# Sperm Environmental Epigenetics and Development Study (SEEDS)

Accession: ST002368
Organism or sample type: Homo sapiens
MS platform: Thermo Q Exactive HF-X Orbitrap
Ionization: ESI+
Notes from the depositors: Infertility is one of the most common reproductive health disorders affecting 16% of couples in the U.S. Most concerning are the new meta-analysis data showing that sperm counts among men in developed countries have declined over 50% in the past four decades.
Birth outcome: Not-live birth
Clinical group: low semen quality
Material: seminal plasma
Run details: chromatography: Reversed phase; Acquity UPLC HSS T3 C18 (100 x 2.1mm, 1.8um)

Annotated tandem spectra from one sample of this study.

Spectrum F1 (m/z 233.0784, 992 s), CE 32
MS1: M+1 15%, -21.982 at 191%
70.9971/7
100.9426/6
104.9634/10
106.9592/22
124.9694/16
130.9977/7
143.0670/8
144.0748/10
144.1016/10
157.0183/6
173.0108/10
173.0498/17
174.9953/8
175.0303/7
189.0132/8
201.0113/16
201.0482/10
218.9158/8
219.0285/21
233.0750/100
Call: Unassigned.

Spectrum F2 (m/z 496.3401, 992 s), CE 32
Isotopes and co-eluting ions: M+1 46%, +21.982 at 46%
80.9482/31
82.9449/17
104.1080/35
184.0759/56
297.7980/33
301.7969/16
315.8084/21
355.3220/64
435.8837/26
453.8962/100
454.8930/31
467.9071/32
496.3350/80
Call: The ion is best explained as C24H51NO7P+.
Annotated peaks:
  496.3350 = precursor
  355.3220 = C22H43O3+
  184.0759 = C12H10NO+
  104.1080 = C5H14NO+

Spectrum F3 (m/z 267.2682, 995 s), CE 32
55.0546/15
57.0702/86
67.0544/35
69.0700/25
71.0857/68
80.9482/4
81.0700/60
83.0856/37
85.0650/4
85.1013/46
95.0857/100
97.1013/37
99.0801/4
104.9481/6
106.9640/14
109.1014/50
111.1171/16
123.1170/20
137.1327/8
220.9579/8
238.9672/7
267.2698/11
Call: The ion is C18H35O+. Class: Fatty Acyls.
Annotated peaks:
  267.2698 = precursor
  137.1327 = C10H17+
  123.1170 = C9H15+
  111.1171 = C8H15+
  109.1014 = C8H13+
  99.0801 = C6H11O+
  97.1013 = C7H13+
  95.0857 = C7H11+
  85.1013 = C6H13+
  85.0650 = C5H9O+
  83.0856 = C6H11+
  81.0700 = C6H9+
  71.0857 = C5H11+
  69.0700 = C5H9+
  67.0544 = C5H7+
  57.0702 = C4H9+
  55.0546 = C4H7+

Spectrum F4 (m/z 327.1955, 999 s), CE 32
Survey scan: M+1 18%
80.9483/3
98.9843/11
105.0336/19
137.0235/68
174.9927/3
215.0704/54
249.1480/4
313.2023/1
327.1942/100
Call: C21H26O3, seen as [M+H]+; assigned to Octabenzone, CCCCCCCCOc1ccc(C(=O)c2ccccc2)c(O)c1. Class: Benzene and substituted derivatives.
Possible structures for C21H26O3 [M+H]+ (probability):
  Octabenzone, CCCCCCCCOc1ccc(C(=O)c2ccccc2)c(O)c1 (0.93)
  not listed (0.07)
Annotated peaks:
  327.1942 = precursor
  249.1480 = C15H21O3+ (C6H6 lost)
  215.0704 = C13H11O3+ (*Oc1ccc(C(=O)c2ccccc2)c(O)c1)
  137.0235 = C7H5O3+
  105.0336 = C7H5O+ benzoyl

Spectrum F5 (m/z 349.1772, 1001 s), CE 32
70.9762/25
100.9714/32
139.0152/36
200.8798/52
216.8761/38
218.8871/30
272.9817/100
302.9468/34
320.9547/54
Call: Unassigned.

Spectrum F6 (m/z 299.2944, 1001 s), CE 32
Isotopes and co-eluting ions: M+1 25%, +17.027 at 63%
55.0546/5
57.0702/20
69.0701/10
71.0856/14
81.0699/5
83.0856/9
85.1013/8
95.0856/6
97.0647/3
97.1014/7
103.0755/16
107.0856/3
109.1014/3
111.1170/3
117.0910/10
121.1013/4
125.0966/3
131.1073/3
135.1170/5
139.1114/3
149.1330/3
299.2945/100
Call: Level 3: related to the [M+H]+ ion of Methyl hexadecanoate, CCCCCCCCCCCCCCCC(=O)OC, with +C2H4 (+28.0313 Da). That gives C19H38O2 ([M+H]+). Reads as C2H4 more (chain two carbons longer, or two methyls). Treat the relationship as a lead only.
Annotated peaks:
  299.2945 = precursor
  149.1330 = C11H17+
  139.1114 = C9H15O+
  135.1170 = C10H15+
  131.1073 = C7H15O2+
  125.0966 = C8H13O+
  121.1013 = C9H13+
  117.0910 = C6H13O2+
  111.1170 = C8H15+
  109.1014 = C8H13+
  107.0856 = C8H11+
  103.0755 = C5H11O2+
  97.1014 = C7H13+
  97.0647 = C6H9O+
  95.0856 = C7H11+
  85.1013 = C6H13+
  83.0856 = C6H11+
  81.0699 = C6H9+
  71.0856 = C5H11+
  69.0701 = C5H9+
  57.0702 = C4H9+
  55.0546 = C4H7+

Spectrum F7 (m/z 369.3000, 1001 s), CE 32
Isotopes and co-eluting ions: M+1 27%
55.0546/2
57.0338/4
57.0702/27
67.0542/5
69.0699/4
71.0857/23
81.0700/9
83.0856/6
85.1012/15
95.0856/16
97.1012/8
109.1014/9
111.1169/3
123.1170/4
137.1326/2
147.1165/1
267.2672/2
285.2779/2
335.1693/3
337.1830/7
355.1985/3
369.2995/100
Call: The ion is C22H41O4+.
Annotated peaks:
  369.2995 = precursor
  137.1326 = C10H17+
  123.1170 = C9H15+
  111.1169 = C8H15+
  109.1014 = C8H13+
  97.1012 = C7H13+
  95.0856 = C7H11+
  85.1012 = C6H13+
  83.0856 = C6H11+
  81.0700 = C6H9+
  71.0857 = C5H11+
  69.0699 = C5H9+
  67.0542 = C5H7+
  57.0702 = C4H9+
  57.0338 = C3H5O+
  55.0546 = C4H7+

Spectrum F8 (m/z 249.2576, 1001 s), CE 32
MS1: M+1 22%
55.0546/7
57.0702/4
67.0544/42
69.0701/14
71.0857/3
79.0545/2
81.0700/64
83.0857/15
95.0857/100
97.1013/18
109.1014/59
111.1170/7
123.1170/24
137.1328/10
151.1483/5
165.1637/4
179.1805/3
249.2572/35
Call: The ion is C18H33+.
Annotated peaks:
  249.2572 = precursor
  151.1483 = C11H19+ (C7H14 lost)
  137.1328 = C10H17+
  123.1170 = C9H15+
  111.1170 = C8H15+
  109.1014 = C8H13+
  97.1013 = C7H13+
  95.0857 = C7H11+
  83.0857 = C6H11+
  81.0700 = C6H9+
  69.0701 = C5H9+
  67.0544 = C5H7+
  55.0546 = C4H7+

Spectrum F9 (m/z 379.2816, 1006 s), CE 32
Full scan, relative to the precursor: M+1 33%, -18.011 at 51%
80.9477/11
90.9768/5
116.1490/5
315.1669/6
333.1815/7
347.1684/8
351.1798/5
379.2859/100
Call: Unknown.

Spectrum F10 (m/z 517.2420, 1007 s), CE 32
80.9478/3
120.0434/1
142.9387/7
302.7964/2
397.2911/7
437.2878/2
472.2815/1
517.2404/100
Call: Unknown.

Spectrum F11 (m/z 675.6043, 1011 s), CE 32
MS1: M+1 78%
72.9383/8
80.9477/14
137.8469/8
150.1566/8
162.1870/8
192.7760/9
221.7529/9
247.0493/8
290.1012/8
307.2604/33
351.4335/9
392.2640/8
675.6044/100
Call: No confident match or formula.

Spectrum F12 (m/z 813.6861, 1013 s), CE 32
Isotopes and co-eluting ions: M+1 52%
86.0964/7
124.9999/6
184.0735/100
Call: [M+H]+ of SM 42:2;O2, C47H93N2O6P.
Annotated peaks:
  184.0735 = C5H15NO4P+
  124.9999 = C2H6O4P+
  86.0964 = C5H12N+

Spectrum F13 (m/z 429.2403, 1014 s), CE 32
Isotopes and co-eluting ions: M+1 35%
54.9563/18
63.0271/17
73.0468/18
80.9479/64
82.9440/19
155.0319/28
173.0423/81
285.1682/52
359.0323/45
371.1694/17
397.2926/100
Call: No confident match or formula.

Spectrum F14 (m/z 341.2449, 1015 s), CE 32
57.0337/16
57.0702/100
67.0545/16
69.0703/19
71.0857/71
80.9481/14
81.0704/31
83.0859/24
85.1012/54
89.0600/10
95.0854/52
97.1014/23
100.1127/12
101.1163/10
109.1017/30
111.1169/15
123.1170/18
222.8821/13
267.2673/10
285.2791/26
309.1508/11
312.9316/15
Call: The ion is C21H34NaO2+. Another ion of the same compound would help confirm this.
Annotated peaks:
  123.1170 = C9H15+
  111.1169 = C8H15+
  109.1017 = C8H13+
  97.1014 = C7H13+
  95.0854 = C7H11+
  85.1012 = C6H13+
  83.0859 = C6H11+
  81.0704 = C6H9+
  71.0857 = C5H11+
  69.0703 = C5H9+
  67.0545 = C5H7+
  57.0702 = C4H9+
  57.0337 = C3H5O+

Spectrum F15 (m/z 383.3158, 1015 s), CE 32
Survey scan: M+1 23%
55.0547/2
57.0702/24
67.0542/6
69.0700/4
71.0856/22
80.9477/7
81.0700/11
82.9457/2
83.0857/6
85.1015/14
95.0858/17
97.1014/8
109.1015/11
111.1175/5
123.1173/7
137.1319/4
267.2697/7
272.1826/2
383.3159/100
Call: The ion is C23H43O4+. Class: Glycerolipids.
Annotated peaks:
  383.3159 = precursor
  137.1319 = C10H17+
  123.1173 = C9H15+
  111.1175 = C8H15+
  109.1015 = C8H13+
  97.1014 = C7H13+
  95.0858 = C7H11+
  85.1015 = C6H13+
  83.0857 = C6H11+
  81.0700 = C6H9+
  71.0856 = C5H11+
  69.0700 = C5H9+
  67.0542 = C5H7+
  57.0702 = C4H9+
  55.0547 = C4H7+

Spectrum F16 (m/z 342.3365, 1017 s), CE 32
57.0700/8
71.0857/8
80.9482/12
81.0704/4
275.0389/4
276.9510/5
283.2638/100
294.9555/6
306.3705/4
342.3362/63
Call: Ion C21H44NO2+, likely [M]+ of C21H44NO2; structure open. Class: Organonitrogen compounds.
Possible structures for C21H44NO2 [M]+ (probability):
  hexadecanoylcholine, CCCCCCCCCCCCCCCC(=O)OCC[N+](C)(C)C (0.53)
  not listed (0.47)
Annotated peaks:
  342.3362 = precursor
  283.2638 = C18H35O2+ (C3H9N lost)
  71.0857 = C5H11+
  57.0700 = C4H9+

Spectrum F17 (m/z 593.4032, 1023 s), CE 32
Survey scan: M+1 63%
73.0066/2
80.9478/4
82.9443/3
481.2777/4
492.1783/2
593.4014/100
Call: No confident match or formula.

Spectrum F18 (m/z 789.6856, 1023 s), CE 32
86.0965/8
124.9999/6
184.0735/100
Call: Ion C45H94N2O6P+, likely [M+H]+ of C45H93N2O6P; structure open. Class: Sphingolipids.
Annotated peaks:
  184.0735 = C5H15NO4P+
  124.9999 = C2H6O4P+
  86.0965 = C5H12N+

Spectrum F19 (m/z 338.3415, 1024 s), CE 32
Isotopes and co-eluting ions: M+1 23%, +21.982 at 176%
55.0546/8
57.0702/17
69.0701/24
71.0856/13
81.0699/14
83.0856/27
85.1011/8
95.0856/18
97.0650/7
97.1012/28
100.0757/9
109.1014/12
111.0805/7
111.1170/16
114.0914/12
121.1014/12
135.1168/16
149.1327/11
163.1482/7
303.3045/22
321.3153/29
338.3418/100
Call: The ion is C22H44NO+. Class: Fatty Acyls. May be an in-source fragment.
Annotated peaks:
  338.3418 = precursor
  321.3153 = C22H41O+ (NH3 lost)
  303.3045 = C22H39+ (H2O + NH3 lost)
  163.1482 = C12H19+
  149.1327 = C11H17+
  135.1168 = C10H15+
  121.1014 = C9H13+
  114.0914 = C6H12NO+
  111.1170 = C8H15+
  111.0805 = C7H11O+
  109.1014 = C8H13+
  100.0757 = C5H10NO+
  97.1012 = C7H13+
  97.0650 = C6H9O+
  95.0856 = C7H11+
  85.1011 = C6H13+
  83.0856 = C6H11+
  81.0699 = C6H9+
  71.0856 = C5H11+
  69.0701 = C5H9+
  57.0702 = C4H9+
  55.0546 = C4H7+

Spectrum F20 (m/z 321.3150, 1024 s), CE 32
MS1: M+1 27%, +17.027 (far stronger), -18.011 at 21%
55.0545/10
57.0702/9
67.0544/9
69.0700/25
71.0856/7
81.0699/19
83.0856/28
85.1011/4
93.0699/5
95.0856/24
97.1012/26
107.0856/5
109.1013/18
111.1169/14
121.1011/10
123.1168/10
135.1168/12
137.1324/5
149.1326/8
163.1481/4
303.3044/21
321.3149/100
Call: The ion is C22H41O+. Class: Fatty Acyls. May be an in-source fragment.
Annotated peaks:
  321.3149 = precursor
  303.3044 = C22H39+ (H2O lost)
  163.1481 = C12H19+
  149.1326 = C11H17+
  137.1324 = C10H17+
  135.1168 = C10H15+
  123.1168 = C9H15+
  121.1011 = C9H13+
  111.1169 = C8H15+
  109.1013 = C8H13+
  107.0856 = C8H11+
  97.1012 = C7H13+
  95.0856 = C7H11+
  93.0699 = C7H9+
  85.1011 = C6H13+
  83.0856 = C6H11+
  81.0699 = C6H9+
  71.0856 = C5H11+
  69.0700 = C5H9+
  67.0544 = C5H7+
  57.0702 = C4H9+
  55.0545 = C4H7+

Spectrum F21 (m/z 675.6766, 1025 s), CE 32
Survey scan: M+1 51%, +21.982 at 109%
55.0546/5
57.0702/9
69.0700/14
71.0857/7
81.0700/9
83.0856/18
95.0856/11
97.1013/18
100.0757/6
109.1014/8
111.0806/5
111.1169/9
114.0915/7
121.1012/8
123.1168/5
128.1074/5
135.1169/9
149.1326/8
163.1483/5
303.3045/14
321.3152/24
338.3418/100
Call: The ion is C44H87N2O2+. Class: Fatty Acyls.
Annotated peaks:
  338.3418 = C22H44NO+
  321.3152 = C22H41O+
  303.3045 = C22H39+
  163.1483 = C12H19+
  149.1326 = C11H17+
  135.1169 = C10H15+
  128.1074 = C7H14NO+
  123.1168 = C9H15+
  121.1012 = C9H13+
  114.0915 = C6H12NO+
  111.1169 = C8H15+
  111.0806 = C7H11O+
  109.1014 = C8H13+
  100.0757 = C5H10NO+
  97.1013 = C7H13+
  95.0856 = C7H11+
  83.0856 = C6H11+
  81.0700 = C6H9+
  71.0857 = C5H11+
  69.0700 = C5H9+
  57.0702 = C4H9+
  55.0546 = C4H7+

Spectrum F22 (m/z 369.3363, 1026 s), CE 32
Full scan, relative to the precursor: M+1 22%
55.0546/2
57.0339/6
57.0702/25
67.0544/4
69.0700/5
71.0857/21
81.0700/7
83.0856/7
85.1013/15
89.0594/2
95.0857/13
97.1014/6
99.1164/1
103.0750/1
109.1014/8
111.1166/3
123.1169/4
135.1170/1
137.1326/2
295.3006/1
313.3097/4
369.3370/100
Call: The ion is C23H45O3+.
Annotated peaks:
  369.3370 = precursor
  313.3097 = C20H41O2+ (C3H4O lost)
  295.3006 = C20H39O+ (C3H6O2 lost)
  137.1326 = C10H17+
  135.1170 = C10H15+
  123.1169 = C9H15+
  111.1166 = C8H15+
  109.1014 = C8H13+
  103.0750 = C5H11O2+
  99.1164 = C7H15+
  97.1014 = C7H13+
  95.0857 = C7H11+
  85.1013 = C6H13+
  83.0856 = C6H11+
  81.0700 = C6H9+
  71.0857 = C5H11+
  69.0700 = C5H9+
  67.0544 = C5H7+
  57.0702 = C4H9+
  57.0339 = C3H5O+
  55.0546 = C4H7+

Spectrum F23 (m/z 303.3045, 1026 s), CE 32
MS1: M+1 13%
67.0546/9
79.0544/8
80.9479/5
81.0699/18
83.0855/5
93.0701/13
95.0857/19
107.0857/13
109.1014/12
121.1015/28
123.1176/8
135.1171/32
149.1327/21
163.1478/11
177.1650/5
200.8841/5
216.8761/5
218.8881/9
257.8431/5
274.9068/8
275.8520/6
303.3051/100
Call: The ion is C22H39+. May be an in-source fragment.
Annotated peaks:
  303.3051 = precursor
  163.1478 = C12H19+
  149.1327 = C11H17+
  135.1171 = C10H15+
  123.1176 = C9H15+
  121.1015 = C9H13+
  109.1014 = C8H13+
  107.0857 = C8H11+
  95.0857 = C7H11+
  93.0701 = C7H9+
  83.0855 = C6H11+
  81.0699 = C6H9+
  79.0544 = C6H7+
  67.0546 = C5H7+

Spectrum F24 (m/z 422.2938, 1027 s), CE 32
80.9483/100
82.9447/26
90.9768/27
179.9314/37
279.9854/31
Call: No confident match or formula.

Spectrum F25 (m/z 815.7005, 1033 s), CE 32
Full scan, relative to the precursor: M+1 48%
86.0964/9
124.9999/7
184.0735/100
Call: [M+H]+ of SM 42:1;O2, C47H95N2O6P.
Annotated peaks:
  184.0735 = C5H15NO4P+
  124.9999 = C2H6O4P+
  86.0964 = C5H12N+
